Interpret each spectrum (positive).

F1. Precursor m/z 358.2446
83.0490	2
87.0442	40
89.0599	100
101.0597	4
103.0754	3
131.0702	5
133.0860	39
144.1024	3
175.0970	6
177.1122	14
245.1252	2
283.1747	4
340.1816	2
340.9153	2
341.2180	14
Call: Likely formula C15H32O8 ([M+NH4]+, ion C15H36NO8+). Class: Organooxygen compounds. tR 2.5 min.
Candidates for C15H32O8 [M+NH4]+, with the chance of each: COCCOCCOCCOCCOCCOCCOCCO 0.30; OCCCOCCOCCOCCOCCOCCOCCO 0.19; CC(O)COCCOCCOCCOCCOCCOCCO 0.17; CC(CO)OCCOCCOCCOCCOCCOCCO (in silico) 0.03; other 0.31
Fragment ions: 87.0442 C4H7O2+; 89.0599 C4H9O2+; 131.0702 C6H11O3+; 133.0860 C6H13O3+; 175.0970 C8H15O4+; 177.1122 C8H17O4+; 283.1747 C12H27O7+; 341.2180 C15H33O8+

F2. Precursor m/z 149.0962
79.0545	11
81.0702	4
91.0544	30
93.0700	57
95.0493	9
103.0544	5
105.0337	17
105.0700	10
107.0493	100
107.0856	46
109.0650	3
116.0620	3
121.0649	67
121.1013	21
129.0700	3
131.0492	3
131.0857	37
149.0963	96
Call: Composition C10H13O+; not identified further. tR 2.5 min.
Fragment ions: 79.0545 C6H7+; 91.0544 C7H7+; 93.0700 C7H9+; 95.0493 C6H7O+; 103.0544 C8H7+; 105.0337 C7H5O+; 105.0700 C8H9+; 107.0493 C7H7O+; 107.0856 C8H11+; 121.0649 C8H9O+; 121.1013 C9H13+; 131.0857 C10H11+; 149.0963 C10H13O+ (precursor)

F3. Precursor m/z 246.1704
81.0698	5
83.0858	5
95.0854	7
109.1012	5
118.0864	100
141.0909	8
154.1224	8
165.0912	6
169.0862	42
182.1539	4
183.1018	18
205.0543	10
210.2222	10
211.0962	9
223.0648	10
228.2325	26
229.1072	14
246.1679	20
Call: Composition C12H24NO4+; not identified further. tR 2.5 min.
Fragment ions: 81.0698 C6H9+; 83.0858 C6H11+; 95.0854 C7H11+; 109.1012 C8H13+; 118.0864 C5H12NO2+; 141.0909 C8H13O2+; 154.1224 C9H16NO+; 165.0912 C10H13O2+; 169.0862 C9H13O3+; 182.1539 C11H20NO+; 183.1018 C10H15O3+; 246.1679 C12H24NO4+ (precursor)

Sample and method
Species named by the depositors: Homo sapiens
Mass spectrometer: Q Exactive
Setting: house
Material: surface swab
Extract: ethanol
Title: Homechem LCMS data
Accession: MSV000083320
